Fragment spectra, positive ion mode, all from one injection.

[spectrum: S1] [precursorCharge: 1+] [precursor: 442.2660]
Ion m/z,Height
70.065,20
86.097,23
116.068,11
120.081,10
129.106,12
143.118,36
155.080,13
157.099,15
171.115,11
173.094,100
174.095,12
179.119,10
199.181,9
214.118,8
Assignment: Main product ions: 173.094 C7H13N2O3+, 143.118 C7H15N2O+, 86.097 C5H12N+, 70.065 C4H8N+. C20H36N5O6+; most likely C20H35N5O6 as [M+H]+. No structure assigned. Confidence 0.94. Elutes at 2.9 min.

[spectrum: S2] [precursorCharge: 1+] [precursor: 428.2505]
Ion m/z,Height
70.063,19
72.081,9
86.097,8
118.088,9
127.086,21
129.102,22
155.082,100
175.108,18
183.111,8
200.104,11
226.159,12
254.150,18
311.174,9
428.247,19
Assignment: Assigned ions: 254.150 C12H20N3O3+, 175.108 C7H15N2O3+, 155.082 C7H11N2O2+, 129.102 C6H13N2O+. C19H34N5O6+; most likely C19H33N5O6 as [M+H]+. No structure assigned. Confidence 0.97. Elutes at 2.4 min.
Candidates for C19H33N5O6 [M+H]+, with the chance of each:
- CC(C)C(NC(=O)CNC(=O)C(NC(=O)CNC(=O)C1CCCN1)C(C)C)C(=O)O (0.29)
- CC(C)C(N)C(=O)N1CCCC1C(=O)NCC(=O)NC(C(=O)NCC(=O)O)C(C)C (0.05)
- other (0.66)

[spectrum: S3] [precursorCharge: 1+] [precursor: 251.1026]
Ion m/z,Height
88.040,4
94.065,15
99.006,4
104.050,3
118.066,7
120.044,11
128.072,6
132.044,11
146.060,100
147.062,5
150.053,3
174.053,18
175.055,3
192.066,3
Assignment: Fragment formulas: 146.060 C9H8NO+, 132.044 C8H6NO+, 94.065 C6H8N+. C12H14N2O4, [M+H]+: CC(=O)NC(CC(=O)c1ccccc1N)C(=O)O or an isomer (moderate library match). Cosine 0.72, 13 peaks. Elutes at 2.7 min.

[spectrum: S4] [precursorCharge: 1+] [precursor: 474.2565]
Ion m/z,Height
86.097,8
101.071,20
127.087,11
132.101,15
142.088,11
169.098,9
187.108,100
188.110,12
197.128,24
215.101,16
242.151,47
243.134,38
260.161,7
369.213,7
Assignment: Assigned ions: 243.134 C11H19N2O4+, 242.151 C11H20N3O3+, 197.128 C10H17N2O2+, 187.108 C8H15N2O3+. C20H36N5O8+; most likely C20H35N5O8 as [M+H]+. No structure assigned. Confidence 0.92. Elutes at 2.8 min.

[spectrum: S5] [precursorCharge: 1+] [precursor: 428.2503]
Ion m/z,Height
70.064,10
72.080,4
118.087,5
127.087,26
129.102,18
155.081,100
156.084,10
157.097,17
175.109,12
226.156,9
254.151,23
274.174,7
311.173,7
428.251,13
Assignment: Assigned ions: 254.151 C12H20N3O3+, 175.109 C7H15N2O3+, 157.097 C7H13N2O2+, 155.081 C7H11N2O2+, 129.102 C6H13N2O+, 127.087 C6H11N2O+. C19H34N5O6+; most likely C19H33N5O6 as [M+H]+. No structure assigned. Class: Polypeptides. Confidence 0.97. Elutes at 2.4 min.
Candidates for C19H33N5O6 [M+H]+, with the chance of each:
- CC(C)C(NC(=O)CNC(=O)C(NC(=O)CNC(=O)C1CCCN1)C(C)C)C(=O)O (0.29)
- CC(C)C(N)C(=O)N1CCCC1C(=O)NCC(=O)NC(C(=O)NCC(=O)O)C(C)C (0.05)
- other (0.66)

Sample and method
Sample origin: Acinonyx jubatus
Acquired on: maXis
Study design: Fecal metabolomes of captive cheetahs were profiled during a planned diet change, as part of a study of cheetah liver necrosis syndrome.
Material: feces
Method: C18 UHPLC, maXis Q-TOF, positive mode
Treatment: diet transition phase 2
Extract: 50% methanol
Dataset: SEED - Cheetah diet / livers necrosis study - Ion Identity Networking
